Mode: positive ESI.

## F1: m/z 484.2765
{82.061, 86}, {84.082, 116} (C5H10N+), {85.033, 64}, {122.075, 79}, {137.104, 71}, {143.117, 285}, {144.118, 84}, {157.093, 81}, {160.992, 57}, {165.058, 57}, {171.111, 170}, {174.079, 60}, {187.101, 62}, {213.123, 999} (C10H17N2O3+), {214.136, 64}, {216.143, 59}, {227.081, 76} (C13H11N2O2+), {251.019, 59}, {280.104, 72} (C11H14N5O4+), {314.167, 124} (C9H24N5O7+), {357.198, 59}, {436.143, 60}
ID: Composition C22H38N5O7+; not identified further. This ion alone may not settle the call. Confidence 0.96. Elutes at 2.7 min.

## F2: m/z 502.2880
{114.091, 135} (C6H12NO+), {116.071, 871} (C5H10NO2+), {117.073, 78}, {129.102, 95} (C6H13N2O+), {159.113, 981} (C7H15N2O2+), {173.127, 115}, {187.108, 563} (C8H15N2O3+), {199.107, 108} (C9H15N2O3+), {201.124, 393} (C9H17N2O3+), {202.127, 141}, {217.118, 889} (C9H17N2O4+), {218.122, 76}, {229.154, 108} (C11H21N2O3+), {281.172, 78} (C11H25N2O6+), {286.176, 709} (C13H24N3O4+), {298.172, 85} (C9H24N5O6+), {316.187, 135} (C14H26N3O5+), {359.232, 135} (C21H31N2O3+), {369.220, 246}, {387.222, 999} (C17H31N4O6+), {388.228, 95}, {484.277, 87} (C22H38N5O7+)
ID: Ion C22H40N5O8+, likely [M+H]+ of C22H39N5O8; structure open. Likely class: Carboxylic acids and derivatives. Confidence 0.97. Elutes at 2.7 min.
Candidates for C22H39N5O8 [M+H]+, with the chance of each: 0.34 CC(C)C(NC(=O)C(N)CO)C(=O)NC(C(=O)NC(C(=O)N1CCCC1C(=O)O)C(C)O)C(C)C; 0.66 not listed

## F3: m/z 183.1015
{83.050, 56} (C5H7O+), {93.069, 125} (C7H9+), {95.086, 245} (C7H11+), {97.064, 123} (C6H9O+), {97.968, 48}, {99.044, 184} (C5H7O2+), {109.100, 85}, {113.059, 58}, {123.080, 282} (C8H11O+), {125.059, 525} (C7H9O2+), {126.065, 53}, {127.072, 84}, {137.095, 257} (C9H13O+), {141.958, 88}, {147.078, 81}, {153.055, 130} (C8H9O3+), {154.066, 73}, {155.107, 173} (C9H15O2+), {159.967, 85}, {165.091, 887} (C10H13O2+), {166.093, 59}, {183.102, 999} (C10H15O3+ (precursor))
ID: Composition C10H15O3+; not identified further. Confidence 1.00. Elutes at 2.7 min.

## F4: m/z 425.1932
{91.056, 84}, {92.048, 94}, {108.047, 76}, {116.073, 123}, {120.081, 271} (C8H10N+), {121.052, 72}, {130.063, 66}, {132.081, 77} (C9H10N+), {136.076, 69} (C8H10NO+), {144.080, 109} (C10H10N+), {156.011, 104}, {163.059, 118} (C6H11O5+), {198.093, 82} (C13H12NO+), {213.121, 87}, {263.141, 322}, {264.123, 380} (C14H18NO4+), {282.144, 91}, {341.149, 505} (C19H21N2O4+), {371.163, 114}, {389.171, 999} (C20H25N2O6+), {390.170, 179}, {407.185, 380}
ID: Ion C20H29N2O8+, likely [M+H]+ of C20H28N2O8; structure open. Confidence 0.95. Elutes at 2.8 min.
Candidates for C20H28N2O8 [M+H]+, with the chance of each: 0.11 O=C(CNC(Cc1ccccc1)C(=O)N1CCCC1C(=O)O)C(O)C(O)C(O)CO (in silico); 0.04 O=C(O)C1CCCN1C(=O)C(Cc1ccccc1)NCC1(O)OC(CO)C(O)C1O (in silico); 0.85 not listed

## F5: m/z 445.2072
{111.044, 50} (C6H7O2+), {119.086, 46} (C9H11+), {145.102, 31} (C11H13+), {147.080, 43} (C10H11O+), {159.081, 41} (C11H11O+), {159.117, 48} (C12H15+), {175.076, 51} (C11H11O2+), {187.112, 50} (C13H15O+), {193.086, 58} (C11H13O3+), {199.113, 48}, {217.123, 44} (C14H17O2+), {247.133, 215} (C15H19O3+), {265.144, 999} (C15H21O4+), {266.145, 135}
ID: Level 3: C21H32O10 | [M+H]+ | CC(C=CC1(O)C2(C)COC1(C)CC(OC1OC(CO)C(O)C(O)C1O)C2)=CC(=O)O or isomer. Elutes at 2.8 min.

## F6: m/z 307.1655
{93.070, 65} (C7H9+), {127.038, 59} (C6H7O3+), {129.053, 58}, {129.090, 56} (C7H13O2+), {131.068, 59}, {132.084, 54}, {143.073, 68}, {144.080, 999} (C10H10N+), {145.085, 57}, {150.092, 62} (C9H12NO+), {158.093, 121}, {170.082, 51} (C8H12NO3+), {176.064, 63}, {185.107, 187} (C12H13N2+), {189.126, 65}, {242.076, 62}, {260.132, 116}, {271.151, 58}, {272.129, 77} (C16H18NO3+), {289.157, 194}, {290.161, 52}, {307.167, 72} (C16H23N2O4+ (precursor))
ID: Ion C16H23N2O4+, likely [M+H]+ of C16H22N2O4; structure open. Confidence 0.72. Elutes at 2.8 min.

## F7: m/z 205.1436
{81.070, 33}, {95.086, 92} (C7H11+), {97.064, 418} (C6H9O+), {98.067, 75}, {123.081, 100} (C8H11O+), {141.091, 999} (C8H13O2+), {142.095, 112}, {187.135, 56}
ID: Ion C10H21O4+, likely [M+H]+ of C10H20O4; structure open. Confidence 0.97. Elutes at 2.9 min.

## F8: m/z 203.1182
{75.025, 53}, {93.072, 48}, {105.046, 58}, {118.071, 56}, {119.004, 40}, {119.069, 43}, {128.065, 85}, {144.081, 999} (C10H10N+), {145.087, 109}, {148.049, 51}, {151.042, 58}, {157.101, 45}, {158.974, 41}, {159.963, 46}, {163.029, 60}, {163.112, 71} (C11H15O+), {167.058, 50}, {168.059, 43}, {179.002, 48}, {184.056, 39}, {186.097, 59}, {194.038, 62}
ID: Ion C12H15N2O+, likely [M+H]+ of C12H14N2O; structure open. Confidence 0.99. Elutes at 3.1 min.
Candidates for C12H14N2O [M+H]+, with the chance of each: 0.49 N-Acetyltryptamine, CC(=O)NCCc1c[nH]c2ccccc12; 0.51 not listed

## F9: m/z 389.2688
{95.086, 83} (C7H11+), {133.100, 69}, {143.086, 55} (C11H11+), {145.101, 57} (C11H13+), {157.101, 57} (C12H13+), {183.117, 62} (C14H15+), {193.123, 71} (C12H17O2+), {195.138, 55} (C12H19O2+), {225.162, 69}, {227.141, 63}, {235.148, 52}, {245.154, 222} (C16H21O2+), {253.160, 73}, {271.169, 177} (C18H23O2+), {317.226, 98} (C24H29+), {335.236, 451} (C24H31O+), {336.241, 115}, {353.248, 999} (C24H33O2+), {354.252, 230}, {371.259, 404} (C24H35O3+), {372.261, 76}, {389.271, 212} (C24H37O4+ (precursor))
ID: Composition C24H37O4+; not identified further. Confidence 1.00. Elutes at 3.7 min.

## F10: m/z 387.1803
{105.069, 999} (C8H9+), {106.073, 103}, {119.049, 34}, {121.065, 206} (C8H9O+), {144.080, 47}, {147.066, 55} (C6H11O4+)
ID: Ion C22H27O6+, likely [M+H]+ of C22H26O6; structure open. Confidence 0.90. Elutes at 4.1 min.
Candidates for C22H26O6 [M+H]+, with the chance of each: 0.51 Cc1ccc(C2OC3COC(c4ccc(C)cc4)OC3C(C(O)CO)O2)cc1; 0.05 Cc1ccc(C2OCC(C3OC(c4ccc(C)cc4)OC3C(O)CO)O2)cc1; 0.04 Cc1ccc(C2OCC(C(O)C(O)C3COC(c4ccc(C)cc4)O3)O2)cc1; 0.40 not listed

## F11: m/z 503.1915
{99.042, 30}, {105.034, 314} (C7H5O+), {149.059, 999} (C9H9O2+), {150.062, 120}, {193.086, 100} (C11H13O3+), {337.132, 34}
ID: Ion C26H31O10+, likely [M+H]+ of C26H30O10; structure open. Confidence 0.96. Elutes at 4.9 min.
Candidates for C26H30O10 [M+H]+, with the chance of each: 0.22 O=C(CCC(=O)OCCOCCOC(=O)c1ccccc1)OCCOCCOC(=O)c1ccccc1 (in silico); 0.78 not listed

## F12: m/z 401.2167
{89.057, 62}, {105.031, 89}, {113.026, 80}, {123.008, 897}, {124.013, 94}, {141.019, 511} (C6H5O4+), {145.015, 62}, {157.019, 110}, {159.030, 563}, {160.031, 97}, {163.079, 241}, {167.103, 82}, {169.013, 500} (C7H5O5+), {187.024, 999} (C7H7O6+), {197.007, 114}, {215.018, 491} (C8H7O7+), {243.084, 104}, {271.082, 112} (C12H15O7+), {281.143, 68}, {314.094, 80}, {399.252, 134}, {399.282, 82}
ID: Ion C20H33O8+, likely [M+H]+ of C20H32O8; structure open. Confidence 0.92. Elutes at 5.7 min.

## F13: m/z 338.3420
{83.085, 206} (C6H11+), {86.060, 51} (C4H8NO+), {95.085, 134} (C7H11+), {97.101, 239} (C7H13+), {100.075, 83} (C5H10NO+), {109.101, 111} (C8H13+), {111.081, 55} (C7H11O+), {111.117, 178} (C8H15+), {114.091, 136} (C6H12NO+), {121.102, 65} (C9H13+), {123.116, 57}, {128.108, 116} (C7H14NO+), {135.116, 50}, {142.122, 50} (C8H16NO+), {149.134, 77} (C11H17+), {156.139, 77} (C9H18NO+), {177.162, 58}, {212.199, 56}, {282.285, 56}, {303.307, 225} (C22H39+), {321.315, 315} (C22H41O+), {338.342, 999} (C22H44NO+ (precursor))
ID: FA 22:1 amide, C22H43NO, [M+H]+ (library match). Elutes at 8.1 min.

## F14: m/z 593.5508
{83.085, 99} (C6H11+), {95.085, 117} (C7H11+), {97.100, 64}, {109.100, 56} (C8H13+), {111.116, 98}, {121.101, 88} (C9H13+), {125.094, 57}, {125.132, 73} (C9H17+), {135.118, 91}, {137.131, 55}, {139.111, 68} (C9H15O+), {149.132, 100} (C11H17+), {163.148, 54} (C12H19+), {247.242, 395} (C18H31+), {248.246, 83}, {265.254, 692} (C18H33O+), {266.256, 117}, {309.328, 81}, {310.312, 181}, {311.296, 999} (C20H39O2+), {312.297, 229}, {327.337, 110}
ID: Composition C38H73O4+; not identified further. Likely class: Fatty Acyls. Confidence 0.99. Elutes at 9.2 min.

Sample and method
Species: Homo sapiens
Mass spectrometer: maXis
Sample metadata: clinical group: born by C-section; treatment: antibiotic use within <1 month; extract: 90% EtOH; material: stool
Data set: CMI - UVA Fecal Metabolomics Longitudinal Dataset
